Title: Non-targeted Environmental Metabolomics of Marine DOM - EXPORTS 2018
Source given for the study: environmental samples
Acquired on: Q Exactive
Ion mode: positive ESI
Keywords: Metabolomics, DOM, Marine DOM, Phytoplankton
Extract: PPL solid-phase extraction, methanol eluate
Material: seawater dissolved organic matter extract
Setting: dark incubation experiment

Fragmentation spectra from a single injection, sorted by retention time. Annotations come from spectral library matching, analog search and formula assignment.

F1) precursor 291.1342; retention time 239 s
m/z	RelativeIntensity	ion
109.0650	0.03
124.0758	0.28	C7H10NO+
136.0758	0.04	C8H10NO+
170.0900	0.05
200.1082	0.06
202.1229	0.04	C13H16NO+
212.1073	0.04	C14H14NO+
215.1183	0.44	C13H15N2O+
217.0986	0.10
228.1022	0.07	C14H14NO2+
230.1206	0.04
245.1290	0.85	C14H17N2O2+
246.1125	0.11	C14H16NO3+
247.1447	0.07	C14H19N2O2+
259.1085	0.10	C14H15N2O3+
259.1462	0.03
273.1237	0.34	C15H17N2O3+
273.1590	0.03
274.1078	0.17	C15H16NO4+
291.1349	1.00	C15H19N2O4+ precursor
The ion is C15H19N2O4+.

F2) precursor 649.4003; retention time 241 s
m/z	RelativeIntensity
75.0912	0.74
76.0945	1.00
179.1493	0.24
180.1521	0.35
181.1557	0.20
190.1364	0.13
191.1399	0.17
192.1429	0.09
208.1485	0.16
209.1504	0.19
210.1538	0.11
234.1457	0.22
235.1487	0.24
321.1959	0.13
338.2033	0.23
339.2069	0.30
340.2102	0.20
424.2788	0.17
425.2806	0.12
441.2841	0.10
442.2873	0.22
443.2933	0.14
Unassigned.

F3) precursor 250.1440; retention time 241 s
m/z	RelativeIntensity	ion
83.0494	0.01
101.0598	0.07	C5H9O2+
102.0550	0.13	C4H8NO2+
103.0753	0.01	C5H11O2+
131.0704	0.04	C6H11O3+
131.1161	0.01
150.0915	0.34	C9H12NO+
204.1014	0.01	C12H14NO2+
218.1183	0.01
232.0971	0.02
232.1334	0.03	C14H18NO2+
232.1533	0.02
250.1441	1.00	C14H20NO3+ precursor
The ion is C14H20NO3+.

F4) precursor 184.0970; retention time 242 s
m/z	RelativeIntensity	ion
110.0601	0.08	C6H8NO+
122.0965	0.03
124.0757	1.00	C7H10NO+
138.0913	0.24	C8H12NO+
166.0862	0.26	C9H12NO2+
184.0968	0.55	C9H14NO3+ precursor
Likely formula C9H13NO3 ([M+H]+, ion C9H14NO3+).
Possible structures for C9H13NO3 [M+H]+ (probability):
  0.07 CC1(C)OC(=O)C2C(=O)NCCC21
  0.04 O=C(O)CC12CCCN1C(=O)CC2 (in silico)
  0.89 none of these

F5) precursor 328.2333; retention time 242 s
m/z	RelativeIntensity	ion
75.0443	0.04	C3H7O2+
87.0441	0.04	C4H7O2+
89.0598	1.00	C4H9O2+
101.0598	0.04
103.0754	0.24	C5H11O2+
107.0703	0.03
133.0859	0.38	C6H13O3+
147.1016	0.16	C7H15O3+
151.0965	0.03
161.1170	0.05	C8H17O3+
177.1122	0.17	C8H17O4+
191.1279	0.05
195.1227	0.03
247.0962	0.03
265.1075	0.05
293.1025	0.06
293.1387	0.04
310.1297	0.06
311.1133	0.06
311.1494	0.03
311.2065	0.22	C14H31O7+
Likely formula C14H30O7 ([M+NH4]+, ion C14H34NO7+). Class: Organooxygen compounds.
Possible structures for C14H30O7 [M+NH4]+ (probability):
  0.10 OCCCOCCOCCOCCOCCOCCCO
  0.05 OCCCOCCCOCCOCCOCCOCCO (in silico)
  0.04 CC(O)COC(C)COCCOCCOCCOCCO (in silico)
  0.81 none of these

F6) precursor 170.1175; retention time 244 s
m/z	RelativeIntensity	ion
79.0544	0.38	C6H7+
81.0700	0.14	C6H9+
83.0492	0.03
83.0856	0.59	C6H11+
86.0601	0.12	C4H8NO+
91.0542	0.03
93.0699	0.18	C7H9+
97.1012	1.00	C7H13+
100.0756	0.06	C5H10NO+
100.1120	0.13	C6H14N+
107.0855	0.93	C8H11+
109.1011	0.10	C8H13+
110.0679	0.03
111.0804	0.05	C7H11O+
117.0698	0.05	C9H9+
124.1120	0.51	C8H14N+
125.0960	0.96	C8H13O+
135.0803	0.43	C9H11O+
142.1226	0.32	C8H16NO+
152.1069	0.11	C9H14NO+
153.0909	0.19	C9H13O2+
170.1174	0.70	C9H16NO2+ precursor
The ion is C9H16NO2+.

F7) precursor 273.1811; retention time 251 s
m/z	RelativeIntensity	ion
96.0807	0.55	C6H10N+
97.0648	0.04
100.0757	0.11	C5H10NO+
111.0440	0.09	C6H7O2+
114.0913	1.00	C6H12NO+
128.0706	0.19	C6H10NO2+
129.0909	0.41	C7H13O2+
146.1175	0.14	C7H16NO2+
178.1226	0.14	C11H16NO+
180.1382	0.08	C11H18NO+
206.1176	0.49	C12H16NO2+
224.1282	0.84	C12H18NO3+
228.1594	0.40	C12H22NO3+
241.1005	0.03
256.1543	0.88	C13H22NO4+
273.1800	0.17	C13H25N2O4+ precursor
Likely formula C13H24N2O4 ([M+H]+, ion C13H25N2O4+). Class: Fatty Acyls.
Possible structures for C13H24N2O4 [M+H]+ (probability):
  0.19 COC(=O)CCCCCNC(=O)CCCCC(N)=O (in silico)
  0.81 none of these

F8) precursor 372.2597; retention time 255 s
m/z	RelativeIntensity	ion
87.0442	0.06	C4H7O2+
89.0599	1.00	C4H9O2+
101.0599	0.05	C5H9O2+
103.0755	0.19	C5H11O2+
133.0860	0.61	C6H13O3+
147.1017	0.18	C7H15O3+
177.1123	0.14	C8H17O4+
191.1278	0.08	C9H19O4+
195.1231	0.04
239.1493	0.07	C10H23O6+
253.1647	0.03
273.1140	0.03
291.1247	0.05
297.1913	0.04	C13H29O7+
309.1356	0.04
319.1199	0.05
337.1309	0.08
355.1420	0.05
355.2328	0.19	C16H35O8+
Likely formula C16H34O8 ([M+NH4]+, ion C16H38NO8+). Class: Organooxygen compounds.
Possible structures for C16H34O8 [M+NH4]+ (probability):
  0.10 CC(CO)OCC(C)OCCOCCOCCOCCOCCO (in silico)
  0.06 CC(O)COC(C)COCCOCCOCCOCCOCCO (in silico)
  0.84 none of these

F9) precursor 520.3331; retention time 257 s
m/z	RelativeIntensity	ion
87.0442	0.09	C4H7O2+
89.0598	1.00	C4H9O2+ from *CCOCCO
131.0704	0.03	C6H11O3+
133.0860	0.70	C6H13O3+ from *CCOCCOCCO
177.1122	0.20	C8H17O4+ from *CCOCCOCCOCCO
221.1387	0.04	C10H21O5+ from *CCOCCOCCOCCOCCO
503.3065	0.10	C22H47O12+
Level 2: undecaethylene glycol | C22H46O12 | [M+NH4]+ | OCCOCCOCCOCCOCCOCCOCCOCCOCCOCCOCCO Isomers are not excluded. Compound class: Organic oxygen compounds / Organooxygen compounds.

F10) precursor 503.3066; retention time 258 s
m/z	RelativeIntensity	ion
87.0443	0.09	C4H7O2+
89.0599	1.00	C4H9O2+ from *CCOCCO
131.0704	0.03	C6H11O3+
133.0860	0.61	C6H13O3+ from *CCOCCOCCO
177.1124	0.14	C8H17O4+ from *CCOCCOCCOCCO
Level 2: undecaethylene glycol | C22H46O12 | [M+H]+ | OCCOCCOCCOCCOCCOCCOCCOCCOCCOCCOCCO. Belongs to Organooxygen compounds.

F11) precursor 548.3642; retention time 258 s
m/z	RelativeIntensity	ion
87.0443	0.08	C4H7O2+
89.0599	1.00	C4H9O2+
131.0704	0.05	C6H11O3+
133.0861	0.85	C6H13O3+
175.0969	0.03
177.1124	0.28	C8H17O4+
221.1390	0.04	C10H21O5+
283.1757	0.03
503.3067	0.18	C22H47O12+
548.3649	0.10	C24H54NO12+ precursor
Likely formula C24H50O12 ([M+NH4]+, ion C24H54NO12+). Class: Organooxygen compounds.
Possible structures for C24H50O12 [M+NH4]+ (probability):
  0.13 CCOCCOCCOCCOCCOCCOCCOCCOCCOCCOCCOCCO (in silico)
  0.87 none of these

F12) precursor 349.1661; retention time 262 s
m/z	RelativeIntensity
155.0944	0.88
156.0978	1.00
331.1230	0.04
Unknown.

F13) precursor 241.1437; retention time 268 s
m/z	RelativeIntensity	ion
85.0287	0.18	C4H5O2+
101.0234	0.75	C4H5O3+
101.0599	0.26	C5H9O2+
107.0857	0.25	C8H11+
109.0650	0.21	C7H9O+
121.1013	0.21	C9H13+
123.0806	0.28	C8H11O+
123.1169	0.34	C9H15+
135.0806	0.21	C9H11O+
149.0963	0.18	C10H13O+
153.0911	0.19	C9H13O2+
163.0757	0.21	C10H11O2+
165.0911	0.36	C10H13O2+
167.0703	0.17	C9H11O3+
177.0912	0.17	C11H13O2+
181.0864	0.22	C10H13O3+
183.1017	0.19	C10H15O3+
195.1016	0.27	C11H15O3+
223.0611	0.19
223.0983	0.28
223.1331	1.00	C13H19O3+
241.1439	0.50	C13H21O4+ precursor
Likely formula C13H20O4 ([M+H]+, ion C13H21O4+).

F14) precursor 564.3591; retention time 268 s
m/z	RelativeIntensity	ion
87.0442	0.11	C4H7O2+
89.0599	1.00	C4H9O2+ from *CCOCCO
131.0704	0.04	C6H11O3+
133.0860	0.70	C6H13O3+ from *CCOCCOCCO
177.1123	0.22	C8H17O4+ from *CCOCCOCCOCCO
221.1386	0.04	C10H21O5+ from *CCOCCOCCOCCOCCO
547.3328	0.08	C24H51O13+
dodecaethylene glycol, C24H50O13, [M+NH4]+, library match (level 2). SMILES OCCOCCOCCOCCOCCOCCOCCOCCOCCOCCOCCOCCO. Compound class: Organic oxygen compounds > Organooxygen compounds.

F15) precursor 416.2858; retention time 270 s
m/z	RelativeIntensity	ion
85.0286	0.11	C4H5O2+
87.0443	0.08	C4H7O2+
89.0598	1.00	C4H9O2+
101.0598	0.06	C5H9O2+
103.0754	0.14	C5H11O2+
113.0233	0.04	C5H5O3+
133.0860	0.66	C6H13O3+
147.1016	0.20	C7H15O3+
177.1124	0.15	C8H17O4+
185.0269	0.07
186.0300	0.06
191.1278	0.10	C9H19O4+
203.0376	0.08
204.0411	0.05
283.1753	0.07	C12H27O7+
317.1391	0.05
335.1122	0.05
335.1499	0.05
363.1449	0.07
381.1180	0.06
381.1559	0.07
399.2592	0.12	C18H39O9+
Likely formula C18H38O9 ([M+NH4]+, ion C18H42NO9+). Class: Organooxygen compounds.

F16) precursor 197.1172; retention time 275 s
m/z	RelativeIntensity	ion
91.0542	0.04	C7H7+
93.0699	0.11	C7H9+
95.0491	0.03	C6H7O+
105.0699	0.07	C8H9+
107.0855	0.38	C8H11+
109.0648	0.04	C7H9O+
109.1011	0.06	C8H13+
119.0855	0.04	C9H11+
121.0648	0.04	C8H9O+
133.1011	0.38	C10H13+
135.1167	0.53	C10H15+
137.0597	0.05	C8H9O2+
137.0960	0.06	C9H13O+
151.1117	0.06	C10H15O+
161.0961	0.30	C11H13O+
179.1066	1.00	C11H15O2+
197.1171	0.76	C11H17O3+ precursor
Putatively Loliolide (C11H16O3, [M+H]+): C1(C)(C)CC(O)CC2(C)OC(=O)C=C12

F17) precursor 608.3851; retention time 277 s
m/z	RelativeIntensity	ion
87.0442	0.13	C4H7O2+
89.0598	1.00	C4H9O2+
131.0704	0.05
133.0860	0.65	C6H13O3+
177.1122	0.17	C8H17O4+
221.1385	0.03	C10H21O5+
591.3589	0.05
[M+NH4]+ of C26H54O14. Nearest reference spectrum HO-PEG13-OH, OCCOCCOCCOCCOCCOCCOCCOCCOCCOCCOCCOCCOCCO; the fit is partial, so an isomer is as likely.

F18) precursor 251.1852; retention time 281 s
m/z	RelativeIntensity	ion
99.0805	0.07	C6H11O+
117.0911	1.00	C6H13O2+
135.1016	0.04	C6H15O3+
175.1330	0.12	C9H19O3+
193.1435	0.04
233.1697	0.03
251.1857	0.19	C12H27O5+ precursor
Likely formula C12H26O5 ([M+H]+, ion C12H27O5+). Class: Organooxygen compounds.
Possible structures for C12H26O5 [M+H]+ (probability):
  0.29 CC(O)COCC(C)OC(C)COCC(C)O
  0.18 Tetrapropylene glycol, CC(O)COC(C)COC(C)COC(C)CO
  0.17 CC(O)COC(C)COCC(C)OCC(C)O
  0.09 1-[2-[2-(2-hydroxypropoxy)propoxy]propoxy]propan-2-ol, CC(O)COCC(C)OCC(C)OCC(C)O
  0.09 3-[3-[3-(3-hydroxypropoxy)propoxy]propoxy]propan-1-ol, OCCCOCCCOCCCOCCCO
  0.18 none of these

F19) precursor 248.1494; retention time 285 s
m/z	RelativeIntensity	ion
83.0857	0.40	C6H11+
97.0649	0.39	C6H9O+
107.0856	0.10	C8H11+
109.0649	0.26	C7H9O+
111.0804	0.05	C7H11O+
125.0963	0.14	C8H13O+
135.0805	0.04
141.0547	0.95
153.0910	0.15	C9H13O2+
155.0704	0.07	C8H11O3+
163.0755	0.10	C10H11O2+
171.1017	0.09	C9H15O3+
176.0706	0.03
181.0861	0.10	C10H13O3+
195.1013	0.04	C11H15O3+
199.0966	1.00	C10H15O4+
213.1122	0.07	C11H17O4+
230.0797	0.03
230.1540	0.04
Likely formula C11H18O5 ([M+NH4]+, ion C11H22NO5+).

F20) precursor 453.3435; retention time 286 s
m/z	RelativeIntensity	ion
83.0857	0.03	C6H11+
100.1121	0.30	C6H14N+
111.0442	0.02	C6H7O2+
127.0865	0.02	C6H11N2O+
128.0706	0.03	C6H10NO2+
139.0865	0.03	C7H11N2O+
140.0708	0.01	C7H10NO2+
182.1540	0.09	C11H20NO+
209.1650	0.31	C12H21N2O+
210.1489	0.27	C12H20NO2+
226.1916	0.11	C12H24N3O+
227.1757	0.02	C12H23N2O2+
228.1595	0.02	C12H22NO3+
308.2691	0.01
326.2803	0.06	C18H36N3O2+
335.2439	0.02	C18H31N4O2+
336.2283	0.10	C18H30N3O3+
417.3226	0.02	C24H41N4O2+
435.3331	0.34	C24H43N4O3+
453.3437	1.00	C24H45N4O4+ precursor
The ion is C24H45N4O4+.
